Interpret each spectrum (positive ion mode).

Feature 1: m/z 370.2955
{"data": {"81.070": 12,"83.086": 11,"85.101": [261, "C6H13+"],"89.060": 314,"91.054": 24,"93.070": [91, "C7H9+"],"95.049": [43, "C6H7O+"],"95.086": 14,"109.101": 13,"119.049": 10,"119.086": 10,"121.065": [753, "C8H9O+"],"127.148": 19,"133.086": 204,"139.076": [92, "C8H11O2+"],"147.081": [41, "C10H11O+"],"149.096": 10,"165.091": [572, "C10H13O2+"],"183.102": 28,"203.047": 68,"209.117": 46,"227.128": [999, "C12H19O4+"],"247.206": 13,"291.232": 13,"329.184": 29,"353.270": 15}}
Annotation?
Likely formula C21H36O4 ([M+NH4]+, ion C21H40NO4+). Class: Phenol ethers. tR 10.7 min.
Ranked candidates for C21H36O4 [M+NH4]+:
  CCCCCCC(C)(C)c1ccc(OCCOCCOCCO)cc1 0.29
  none of these 0.71

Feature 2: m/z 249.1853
{"data": {"81.070": [66, "C6H9+"],"83.086": [202, "C6H11+"],"91.054": 26,"93.070": 22,"95.049": 21,"95.086": [75, "C7H11+"],"97.065": [96, "C6H9O+"],"105.070": 29,"107.086": 34,"109.065": 36,"109.101": [230, "C8H13+"],"119.086": [49, "C9H11+"],"121.101": 32,"123.081": 24,"123.117": [47, "C9H15+"],"135.081": 27,"135.117": 22,"137.060": [83, "C8H9O2+"],"137.096": [745, "C9H13O+"],"137.132": 36,"147.117": 37,"153.091": 36,"165.092": 26,"165.128": [50, "C11H17O+ (loss of C5H8O)"],"175.112": 22,"179.107": 36,"193.123": [999, "C12H17O2+ (loss of C4H8)"],"249.185": [429, "C16H25O2+ (precursor)"]}}
Annotation?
Likely formula C16H24O2 ([M+H]+, ion C16H25O2+). tR 10.8 min.

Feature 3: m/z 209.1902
{"data": {"79.055": 14,"81.070": [35, "C6H9+"],"83.049": 11,"83.086": [29, "C6H11+"],"85.101": [97, "C6H13+"],"91.054": 7,"93.070": [56, "C7H9+"],"95.086": [198, "C7H11+"],"97.065": [64, "C6H9O+"],"97.101": [21, "C7H13+"],"107.086": [61, "C8H11+"],"109.101": [25, "C8H13+"],"111.081": [425, "C7H11O+ (loss of C7H14)"],"113.096": [107, "C7H13O+ (loss of C7H12)"],"121.101": [30, "C9H13+ (loss of C5H12O)"],"123.117": 8,"125.096": [19, "C8H13O+ (loss of C6H12)"],"135.117": [25, "C10H15+ (loss of C4H10O)"],"139.112": 7,"149.133": 9,"153.128": [32, "C10H17O+ (loss of C4H8)"],"165.164": 7,"167.143": 7,"191.180": [18, "C14H23+ (loss of H2O)"],"209.190": [999, "C14H25O+ (precursor)"]}}
What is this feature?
Composition C14H25O+; not identified further. tR 10.7 min.

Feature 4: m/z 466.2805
{"data": {"83.086": [60, "C6H11+"],"85.029": 11,"91.054": 13,"93.070": [51, "C7H9+"],"97.065": 35,"111.081": [544, "C7H11O+"],"139.076": [501, "C8H11O2+"],"153.055": 19,"155.107": 14,"181.050": [64, "C9H9O4+"],"191.107": 29,"209.118": [303, "C12H17O3+"],"219.102": 28,"236.105": 24,"237.113": [999, "C13H17O4+"],"265.180": 29,"293.175": [658, "C17H25O4+"],"347.186": 27,"375.181": 32,"393.191": [61, "C21H29O7+ (loss of C4H11N)"],"449.254": [200, "C25H37O7+ (loss of NH3)"]}}
Identity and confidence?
Likely formula C25H36O7 ([M+NH4]+, ion C25H40NO7+). tR 10.7 min.

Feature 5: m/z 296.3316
{"data": {"83.086": 12,"84.081": [140, "C5H10N+"],"97.101": 7,"98.097": 5,"140.144": 6,"154.159": 15,"155.167": 9,"156.175": [263, "C10H22N+"],"158.191": 8,"182.191": [31, "C12H24N+"],"183.199": 8,"184.206": [441, "C12H26N+"],"186.222": 17,"210.222": 6,"296.332": [999, "C20H42N+ (precursor)"]}}
What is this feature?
Likely formula C20H42N ([M]+, ion C20H42N+). tR 10.6 min.

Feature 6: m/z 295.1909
{"data": {"81.070": [260, "C6H9+"],"83.086": [222, "C6H11+"],"85.029": [259, "C4H5O2+"],"95.086": [356, "C7H11+"],"107.086": [232, "C8H11+"],"109.101": [352, "C8H13+"],"119.086": [193, "C9H11+"],"121.101": [229, "C9H13+"],"123.081": [341, "C8H11O+"],"123.117": [201, "C9H15+"],"133.101": 172,"137.096": [251, "C9H13O+"],"147.117": [169, "C11H15+"],"161.096": [205, "C11H13O+"],"165.091": [999, "C10H13O2+"],"172.170": 157,"175.112": [211, "C12H15O+"],"179.107": [734, "C11H15O2+"],"193.123": [274, "C12H17O2+"],"221.118": [607, "C13H17O3+ (loss of C4H10O)"],"221.154": [910, "C14H21O2+ (loss of C3H6O2)"],"222.121": 160,"239.128": [318, "C13H19O4+ (loss of C4H8)"],"254.248": 356,"263.165": [454, "C16H23O3+ (loss of CH4O)"],"277.181": [189, "C17H25O3+ (loss of H2O)"],"277.217": 243,"295.192": [629, "C17H27O4+ (precursor)"]}}
Which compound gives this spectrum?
Composition C17H27O4+; not identified further. tR 10.7 min.

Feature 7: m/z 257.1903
{"data": {"95.086": [201, "C7H11+"],"105.070": [184, "C8H9+"],"107.086": [136, "C8H11+"],"119.086": [124, "C9H11+"],"121.101": [88, "C9H13+"],"123.081": [219, "C8H11O+"],"125.096": [107, "C8H13O+"],"131.086": [474, "C10H11+"],"133.101": 334,"135.117": [439, "C10H15+"],"137.096": [62, "C9H13O+"],"145.101": [346, "C11H13+"],"147.117": [73, "C11H15+"],"157.102": [93, "C12H13+"],"159.117": [159, "C12H15+ (loss of C6H10O)"],"161.133": [259, "C12H17+ (loss of C6H8O)"],"162.141": 83,"171.117": [173, "C13H15+ (loss of C5H10O)"],"173.097": [82, "C12H13O+ (loss of C6H12)"],"173.133": [999, "C13H17+ (loss of C5H8O)"],"183.117": [76, "C14H15+ (loss of C4H10O)"],"187.148": [123, "C14H19+ (loss of C4H6O)"],"199.148": [74, "C15H19+ (loss of C3H6O)"],"201.128": [164, "C14H17O+ (loss of C4H8)"],"215.180": [244, "C16H23+ (loss of C2H2O)"],"229.196": [86, "C17H25+ (loss of CO)"],"239.180": [72, "C18H23+ (loss of H2O)"],"257.190": [604, "C18H25O+ (precursor)"]}}
What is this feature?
Composition C18H25O+; not identified further. tR 10.7 min.

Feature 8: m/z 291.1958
{"data": {"119.049": 11,"147.044": [749, "C9H7O2+"],"179.070": [499, "C10H11O3+"],"188.083": 13,"203.107": [999, "C13H15O2+ (loss of C5H12O)"],"235.133": [492, "C14H19O3+ (loss of C4H8)"],"249.185": 12,"259.170": [457, "C17H23O2+ (loss of CH4O)"],"291.196": [49, "C18H27O3+ (precursor)"]}}
What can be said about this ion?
Composition C18H27O3+; not identified further. Class: Cinnamic acids and derivatives. tR 10.7 min.

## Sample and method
Source given for the study: environmental samples
Mass spectrometer: Q Exactive
Sample: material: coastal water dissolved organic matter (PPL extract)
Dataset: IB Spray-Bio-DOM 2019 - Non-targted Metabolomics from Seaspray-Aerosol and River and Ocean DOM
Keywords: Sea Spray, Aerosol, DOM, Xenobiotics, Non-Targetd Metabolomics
